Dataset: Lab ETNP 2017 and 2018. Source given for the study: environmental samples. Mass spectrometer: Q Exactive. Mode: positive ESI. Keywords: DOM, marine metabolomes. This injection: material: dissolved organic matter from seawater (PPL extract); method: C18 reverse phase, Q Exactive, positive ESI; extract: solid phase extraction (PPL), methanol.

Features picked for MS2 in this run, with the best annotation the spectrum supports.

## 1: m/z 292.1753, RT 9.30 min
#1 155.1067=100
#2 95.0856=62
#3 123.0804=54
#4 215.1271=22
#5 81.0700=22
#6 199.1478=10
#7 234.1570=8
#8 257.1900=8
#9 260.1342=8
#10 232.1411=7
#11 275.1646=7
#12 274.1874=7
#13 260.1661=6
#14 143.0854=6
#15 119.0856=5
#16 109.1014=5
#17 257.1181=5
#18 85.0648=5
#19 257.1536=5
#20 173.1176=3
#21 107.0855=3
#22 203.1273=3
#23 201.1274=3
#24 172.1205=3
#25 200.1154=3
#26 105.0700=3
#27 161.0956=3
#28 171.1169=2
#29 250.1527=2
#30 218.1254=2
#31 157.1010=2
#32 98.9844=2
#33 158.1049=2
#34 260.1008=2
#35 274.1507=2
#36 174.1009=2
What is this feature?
The ion is C13H26NO6+. Estimated probability 1.00.
Peaks: 215.1271 = C11H19O4+ (loss of C2H7NO2); 155.1067 = C9H15O2+; 143.0854 = C11H11+; 123.0804 = C8H11O+; 119.0856 = C9H11+; 109.1014 = C8H13+; 95.0856 = C7H11+; 85.0648 = C5H9O+; 81.0700 = C6H9+

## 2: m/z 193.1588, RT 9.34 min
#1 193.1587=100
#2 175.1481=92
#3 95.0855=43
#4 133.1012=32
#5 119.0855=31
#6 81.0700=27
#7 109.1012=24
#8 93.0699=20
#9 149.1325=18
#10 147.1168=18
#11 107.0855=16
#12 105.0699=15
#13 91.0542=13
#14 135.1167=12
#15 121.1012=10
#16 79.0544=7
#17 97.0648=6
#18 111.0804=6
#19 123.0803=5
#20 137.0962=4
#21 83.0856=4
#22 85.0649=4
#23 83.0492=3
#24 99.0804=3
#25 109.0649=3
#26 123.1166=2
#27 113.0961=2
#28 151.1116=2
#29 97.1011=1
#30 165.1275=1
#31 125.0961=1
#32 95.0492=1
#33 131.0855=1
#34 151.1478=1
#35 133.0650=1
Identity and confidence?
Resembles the [M+H-H2O]+ spectrum of FA 14:1 (m/z 209.1900); the precursor differs by -CH4. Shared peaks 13, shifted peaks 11. Ion formula C13H21O+. Treat the relationship as a lead only.
Peaks: 193.1587 = C13H21O+ precursor; 175.1481 = C13H19+ (loss of H2O); 151.1478 = C11H19+ (loss of C2H2O); 149.1325 = C11H17+ (loss of C2H4O); 147.1168 = C11H15+ (loss of C2H6O); 137.0962 = C9H13O+ (loss of C4H8); 135.1167 = C10H15+ (loss of C3H6O); 133.1012 = C10H13+ (loss of C3H8O); 125.0961 = C8H13O+ (loss of C5H8); 123.1166 = C9H15+ (loss of C4H6O); 123.0803 = C8H11O+ (loss of C5H10); 121.1012 = C9H13+ (loss of C4H8O); 119.0855 = C9H11+ (loss of C4H10O); 113.0961 = C7H13O+ (loss of C6H8); 111.0804 = C7H11O+ (loss of C6H10); 109.1012 = C8H13+ (loss of C5H8O); 109.0649 = C7H9O+ (loss of C6H12); 107.0855 = C8H11+ (loss of C5H10O); 105.0699 = C8H9+ (loss of C5H12O); 99.0804 = C6H11O+ (loss of C7H10); 97.1011 = C7H13+ (loss of C6H8O); 97.0648 = C6H9O+ (loss of C7H12); 95.0855 = C7H11+ (loss of C6H10O); 95.0492 = C6H7O+ (loss of C7H14); 93.0699 = C7H9+; 91.0542 = C7H7+; 85.0649 = C5H9O+; 83.0856 = C6H11+; 83.0492 = C5H7O+; 81.0700 = C6H9+; 79.0544 = C6H7+

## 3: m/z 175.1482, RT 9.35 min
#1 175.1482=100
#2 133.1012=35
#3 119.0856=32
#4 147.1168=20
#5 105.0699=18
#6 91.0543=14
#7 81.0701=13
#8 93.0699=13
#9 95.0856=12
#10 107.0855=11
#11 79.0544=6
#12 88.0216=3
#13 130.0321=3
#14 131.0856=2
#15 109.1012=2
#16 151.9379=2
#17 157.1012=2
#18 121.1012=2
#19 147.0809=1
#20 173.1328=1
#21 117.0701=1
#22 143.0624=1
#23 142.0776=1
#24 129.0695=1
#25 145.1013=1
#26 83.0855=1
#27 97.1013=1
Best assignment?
The ion is C13H19+. Possibly formed in the source. Estimated probability 1.00.
Peaks: 175.1482 = C13H19+ precursor; 147.1168 = C11H15+ (loss of C2H4); 133.1012 = C10H13+ (loss of C3H6); 131.0856 = C10H11+ (loss of C3H8); 121.1012 = C9H13+ (loss of C4H6); 119.0856 = C9H11+ (loss of C4H8); 109.1012 = C8H13+ (loss of C5H6); 107.0855 = C8H11+ (loss of C5H8); 105.0699 = C8H9+ (loss of C5H10); 95.0856 = C7H11+ (loss of C6H8); 93.0699 = C7H9+ (loss of C6H10); 91.0543 = C7H7+ (loss of C6H12); 81.0701 = C6H9+ (loss of C7H10); 79.0544 = C6H7+ (loss of C7H12)

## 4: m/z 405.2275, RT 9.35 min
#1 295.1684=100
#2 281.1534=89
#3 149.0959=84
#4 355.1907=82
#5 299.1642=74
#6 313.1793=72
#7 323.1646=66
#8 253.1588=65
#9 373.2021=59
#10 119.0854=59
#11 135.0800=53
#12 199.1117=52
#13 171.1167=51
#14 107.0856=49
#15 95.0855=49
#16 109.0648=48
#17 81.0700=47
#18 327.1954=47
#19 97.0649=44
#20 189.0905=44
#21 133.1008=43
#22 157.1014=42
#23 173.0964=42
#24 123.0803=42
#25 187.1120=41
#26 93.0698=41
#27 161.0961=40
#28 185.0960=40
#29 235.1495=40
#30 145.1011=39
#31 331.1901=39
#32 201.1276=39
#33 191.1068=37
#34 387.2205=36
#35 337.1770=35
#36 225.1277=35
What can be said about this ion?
No annotation.

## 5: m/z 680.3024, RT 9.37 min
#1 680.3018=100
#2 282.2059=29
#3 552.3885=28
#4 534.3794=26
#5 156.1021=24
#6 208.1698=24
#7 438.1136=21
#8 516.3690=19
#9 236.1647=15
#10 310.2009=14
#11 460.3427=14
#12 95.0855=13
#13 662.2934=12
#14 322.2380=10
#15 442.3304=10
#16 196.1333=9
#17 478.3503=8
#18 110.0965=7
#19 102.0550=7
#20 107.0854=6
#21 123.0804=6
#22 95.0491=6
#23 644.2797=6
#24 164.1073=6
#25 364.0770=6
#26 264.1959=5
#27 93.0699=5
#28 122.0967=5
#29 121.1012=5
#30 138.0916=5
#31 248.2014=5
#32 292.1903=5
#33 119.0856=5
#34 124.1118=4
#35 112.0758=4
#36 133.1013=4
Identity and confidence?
Level 4: C30H47BrFN9O3 | [M+H]+.
Peaks: 680.3018 = C30H48BrFN9O3+ precursor; 662.2934 = C30H46BrFN9O2+ (loss of H2O); 644.2797 = C30H45BrN8O3+•; 552.3885 = C30H48N8O2+•; 478.3503 = C24H44N7O3+; 438.1136 = C18H25BrN5O3+; 322.2380 = C19H32NO3+; 310.2009 = C10H25FN7O3+; 196.1333 = C11H18NO2+; 156.1021 = C8H14NO2+; 133.1013 = C10H13+; 124.1118 = C8H14N+; 123.0804 = C8H11O+; 121.1012 = C9H13+; 119.0856 = C9H11+; 112.0758 = C6H10NO+; 110.0965 = C7H12N+; 107.0854 = C8H11+; 102.0550 = C4H8NO2+; 95.0855 = C7H11+; 95.0491 = C6H7O+; 93.0699 = C7H9+

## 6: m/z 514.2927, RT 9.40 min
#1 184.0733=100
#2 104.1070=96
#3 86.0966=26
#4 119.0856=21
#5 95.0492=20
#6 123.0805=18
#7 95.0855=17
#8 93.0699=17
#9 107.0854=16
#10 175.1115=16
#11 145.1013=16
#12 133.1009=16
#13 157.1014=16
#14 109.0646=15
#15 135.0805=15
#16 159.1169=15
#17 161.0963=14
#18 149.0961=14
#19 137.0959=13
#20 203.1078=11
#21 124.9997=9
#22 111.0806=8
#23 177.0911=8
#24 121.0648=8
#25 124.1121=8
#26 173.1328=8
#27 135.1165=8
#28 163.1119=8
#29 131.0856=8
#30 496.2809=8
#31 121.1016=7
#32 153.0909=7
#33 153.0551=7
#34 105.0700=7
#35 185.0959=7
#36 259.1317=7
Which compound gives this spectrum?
Lipid: LPC 18:5 (C26H44NO7P, [M+H]+).
Peaks: 496.2809 = C26H43NO6P+ (loss of H2O); 185.0959 = C13H13O+; 184.0733 = C5H15NO4P+; 177.0911 = C11H13O2+; 175.1115 = C12H15O+; 173.1328 = C13H17+; 163.1119 = C11H15O+; 161.0963 = C11H13O+; 159.1169 = C12H15+; 157.1014 = C12H13+; 153.0909 = C9H13O2+; 153.0551 = C8H9O3+; 149.0961 = C10H13O+; 145.1013 = C11H13+; 137.0959 = C9H13O+; 135.1165 = C10H15+; 135.0805 = C9H11O+; 133.1009 = C10H13+; 131.0856 = C10H11+; 124.9997 = C2H6O4P+; 124.1121 = C8H14N+; 123.0805 = C8H11O+; 121.1016 = C9H13+; 121.0648 = C8H9O+; 119.0856 = C9H11+; 111.0806 = C7H11O+; 109.0646 = C7H9O+; 107.0854 = C8H11+; 105.0700 = C8H9+; 104.1070 = C5H14NO+; 95.0855 = C7H11+; 95.0492 = C6H7O+; 93.0699 = C7H9+; 86.0966 = C5H12N+

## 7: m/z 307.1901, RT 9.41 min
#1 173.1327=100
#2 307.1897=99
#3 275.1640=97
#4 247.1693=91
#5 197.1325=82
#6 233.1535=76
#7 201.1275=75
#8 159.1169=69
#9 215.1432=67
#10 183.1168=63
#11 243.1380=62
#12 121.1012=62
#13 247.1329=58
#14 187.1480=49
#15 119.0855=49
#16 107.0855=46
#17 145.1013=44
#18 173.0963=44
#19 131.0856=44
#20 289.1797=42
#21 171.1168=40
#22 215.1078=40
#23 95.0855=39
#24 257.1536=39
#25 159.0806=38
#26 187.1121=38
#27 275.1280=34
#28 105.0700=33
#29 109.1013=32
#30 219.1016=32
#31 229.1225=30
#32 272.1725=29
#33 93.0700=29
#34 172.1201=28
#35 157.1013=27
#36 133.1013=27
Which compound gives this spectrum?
The ion is C18H27O4+. Estimated probability 0.97.
Peaks: 307.1897 = C18H27O4+ precursor; 289.1797 = C18H25O3+ (loss of H2O); 275.1640 = C17H23O3+ (loss of CH4O); 257.1536 = C17H21O2+ (loss of CH6O2); 247.1693 = C16H23O2+ (loss of C2H4O2); 247.1329 = C15H19O3+ (loss of C3H8O); 243.1380 = C16H19O2+ (loss of C2H8O2); 233.1535 = C15H21O2+ (loss of C3H6O2); 229.1225 = C15H17O2+ (loss of C3H10O2); 219.1016 = C13H15O3+ (loss of C5H12O); 215.1432 = C15H19O+ (loss of C3H8O3); 201.1275 = C14H17O+; 197.1325 = C15H17+; 187.1480 = C14H19+; 187.1121 = C13H15O+; 173.1327 = C13H17+; 173.0963 = C12H13O+; 171.1168 = C13H15+; 159.1169 = C12H15+; 159.0806 = C11H11O+; 157.1013 = C12H13+; 145.1013 = C11H13+; 133.1013 = C10H13+; 131.0856 = C10H11+; 121.1012 = C9H13+; 119.0855 = C9H11+; 109.1013 = C8H13+; 107.0855 = C8H11+; 105.0700 = C8H9+; 95.0855 = C7H11+; 93.0700 = C7H9+

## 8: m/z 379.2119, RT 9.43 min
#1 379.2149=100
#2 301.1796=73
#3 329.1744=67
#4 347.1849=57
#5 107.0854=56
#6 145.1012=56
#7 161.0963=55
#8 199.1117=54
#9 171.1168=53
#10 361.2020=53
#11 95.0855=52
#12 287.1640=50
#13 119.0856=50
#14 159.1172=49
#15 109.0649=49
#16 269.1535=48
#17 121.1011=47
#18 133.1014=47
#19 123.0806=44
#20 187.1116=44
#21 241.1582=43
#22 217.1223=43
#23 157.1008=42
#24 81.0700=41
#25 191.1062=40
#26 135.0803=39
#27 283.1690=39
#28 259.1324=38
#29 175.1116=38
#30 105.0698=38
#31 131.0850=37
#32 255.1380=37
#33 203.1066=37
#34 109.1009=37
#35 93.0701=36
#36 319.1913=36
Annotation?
No annotation.

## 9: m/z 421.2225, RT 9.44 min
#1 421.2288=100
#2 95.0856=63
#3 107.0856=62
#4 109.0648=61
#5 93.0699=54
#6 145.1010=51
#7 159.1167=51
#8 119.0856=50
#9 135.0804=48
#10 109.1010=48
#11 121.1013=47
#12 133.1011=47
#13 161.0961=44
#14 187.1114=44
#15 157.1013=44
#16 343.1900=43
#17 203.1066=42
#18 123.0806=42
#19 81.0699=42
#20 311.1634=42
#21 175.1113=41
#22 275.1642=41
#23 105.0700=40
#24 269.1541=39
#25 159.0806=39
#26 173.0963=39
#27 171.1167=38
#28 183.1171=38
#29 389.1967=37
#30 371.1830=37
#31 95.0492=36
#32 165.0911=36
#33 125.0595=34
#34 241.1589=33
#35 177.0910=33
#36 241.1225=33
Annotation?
No annotation.

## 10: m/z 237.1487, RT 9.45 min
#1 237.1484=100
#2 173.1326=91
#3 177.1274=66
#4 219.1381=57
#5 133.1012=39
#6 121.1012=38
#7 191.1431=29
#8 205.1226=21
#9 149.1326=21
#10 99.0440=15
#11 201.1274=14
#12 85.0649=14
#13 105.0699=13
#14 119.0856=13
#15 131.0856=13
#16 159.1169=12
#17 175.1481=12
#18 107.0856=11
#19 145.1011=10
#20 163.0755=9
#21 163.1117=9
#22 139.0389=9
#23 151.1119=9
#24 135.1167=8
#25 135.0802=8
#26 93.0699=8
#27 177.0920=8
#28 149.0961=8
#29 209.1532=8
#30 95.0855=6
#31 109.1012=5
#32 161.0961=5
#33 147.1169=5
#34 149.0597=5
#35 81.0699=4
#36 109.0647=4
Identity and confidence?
Likely formula C14H20O3 ([M+H]+, ion C14H21O3+). Estimated probability 0.92.
Peaks: 237.1484 = C14H21O3+ precursor; 219.1381 = C14H19O2+ (loss of H2O); 209.1532 = C13H21O2+ (loss of CO); 205.1226 = C13H17O2+ (loss of CH4O); 201.1274 = C14H17O+ (loss of 2 H2O); 191.1431 = C13H19O+ (loss of CH2O2); 177.1274 = C12H17O+ (loss of C2H4O2); 175.1481 = C13H19+ (loss of CH2O3); 173.1326 = C13H17+ (loss of CH2O2 + H2O); 163.1117 = C11H15O+ (loss of C3H6O2); 163.0755 = C10H11O2+ (loss of C4H10O); 161.0961 = C11H13O+ (loss of C3H8O2); 159.1169 = C12H15+ (loss of C2H6O3); 151.1119 = C10H15O+ (loss of C4H6O2); 149.1326 = C11H17+ (loss of C3H4O3); 149.0961 = C10H13O+ (loss of C4H8O2); 149.0597 = C9H9O2+ (loss of C5H12O); 147.1169 = C11H15+ (loss of C3H6O3); 145.1011 = C11H13+ (loss of C3H8O3); 139.0389 = C7H7O3+ (loss of C7H14); 135.1167 = C10H15+; 135.0802 = C9H11O+; 133.1012 = C10H13+; 131.0856 = C10H11+; 121.1012 = C9H13+; 119.0856 = C9H11+; 109.1012 = C8H13+; 109.0647 = C7H9O+; 107.0856 = C8H11+; 105.0699 = C8H9+; 99.0440 = C5H7O2+; 95.0855 = C7H11+; 93.0699 = C7H9+; 85.0649 = C5H9O+; 81.0699 = C6H9+

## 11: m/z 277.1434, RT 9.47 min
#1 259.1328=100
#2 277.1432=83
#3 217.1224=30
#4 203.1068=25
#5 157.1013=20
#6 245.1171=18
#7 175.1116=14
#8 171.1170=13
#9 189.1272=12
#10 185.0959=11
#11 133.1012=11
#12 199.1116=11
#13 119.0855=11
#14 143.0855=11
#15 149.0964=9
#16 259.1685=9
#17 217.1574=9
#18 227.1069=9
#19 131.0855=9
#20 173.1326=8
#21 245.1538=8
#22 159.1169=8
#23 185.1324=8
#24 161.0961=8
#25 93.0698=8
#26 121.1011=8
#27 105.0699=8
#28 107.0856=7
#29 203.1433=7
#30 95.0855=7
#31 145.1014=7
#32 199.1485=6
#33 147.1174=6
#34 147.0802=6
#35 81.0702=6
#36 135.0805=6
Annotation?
The ion is C16H21O4+. Estimated probability 1.00.
Peaks: 277.1432 = C16H21O4+ precursor; 259.1328 = C16H19O3+ (loss of H2O); 245.1171 = C15H17O3+ (loss of CH4O); 227.1069 = C15H15O2+ (loss of CH6O2); 217.1224 = C14H17O2+ (loss of C2H4O2); 203.1433 = C14H19O+ (loss of C2H2O3); 203.1068 = C13H15O2+ (loss of C3H6O2); 199.1485 = C15H19+ (loss of CH2O4); 199.1116 = C14H15O+ (loss of C2H6O3); 189.1272 = C13H17O+ (loss of C3H4O3); 185.1324 = C14H17+ (loss of C2H4O4); 185.0959 = C13H13O+ (loss of C3H8O3); 175.1116 = C12H15O+; 173.1326 = C13H17+; 171.1170 = C13H15+; 161.0961 = C11H13O+; 159.1169 = C12H15+; 157.1013 = C12H13+; 149.0964 = C10H13O+; 147.1174 = C11H15+; 147.0802 = C10H11O+; 145.1014 = C11H13+; 143.0855 = C11H11+; 135.0805 = C9H11O+; 133.1012 = C10H13+; 131.0855 = C10H11+; 121.1011 = C9H13+; 119.0855 = C9H11+; 107.0856 = C8H11+; 105.0699 = C8H9+; 95.0855 = C7H11+; 93.0698 = C7H9+; 81.0702 = C6H9+

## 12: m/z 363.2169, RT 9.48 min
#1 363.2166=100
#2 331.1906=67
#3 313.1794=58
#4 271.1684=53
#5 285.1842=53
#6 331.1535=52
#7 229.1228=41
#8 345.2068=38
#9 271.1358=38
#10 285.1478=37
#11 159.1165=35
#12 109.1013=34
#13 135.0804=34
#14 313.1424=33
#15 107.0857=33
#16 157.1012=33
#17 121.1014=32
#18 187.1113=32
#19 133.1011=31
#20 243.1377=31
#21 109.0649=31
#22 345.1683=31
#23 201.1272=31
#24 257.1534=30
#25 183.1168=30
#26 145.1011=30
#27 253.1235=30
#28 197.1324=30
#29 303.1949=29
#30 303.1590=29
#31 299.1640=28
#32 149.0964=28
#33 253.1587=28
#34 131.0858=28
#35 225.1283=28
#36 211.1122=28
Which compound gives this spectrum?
Likely formula C21H30O5 ([M+H]+, ion C21H31O5+). Estimated probability 0.71.
Peaks: 363.2166 = C21H31O5+ precursor; 345.2068 = C21H29O4+ (loss of H2O); 331.1906 = C20H27O4+ (loss of CH4O); 313.1794 = C20H25O3+ (loss of CH6O2); 303.1949 = C19H27O3+ (loss of C2H4O2); 303.1590 = C18H23O4+ (loss of C3H8O); 299.1640 = C19H23O3+ (loss of C2H8O2); 285.1842 = C19H25O2+ (loss of C2H6O3); 285.1478 = C18H21O3+ (loss of C3H10O2); 271.1684 = C18H23O2+ (loss of C3H8O3); 257.1534 = C17H21O2+; 253.1587 = C18H21O+; 243.1377 = C16H19O2+; 229.1228 = C15H17O2+; 201.1272 = C14H17O+; 197.1324 = C15H17+; 187.1113 = C13H15O+; 183.1168 = C14H15+; 159.1165 = C12H15+; 157.1012 = C12H13+; 149.0964 = C10H13O+; 145.1011 = C11H13+; 135.0804 = C9H11O+; 133.1011 = C10H13+; 131.0858 = C10H11+; 121.1014 = C9H13+; 109.1013 = C8H13+; 109.0649 = C7H9O+; 107.0857 = C8H11+
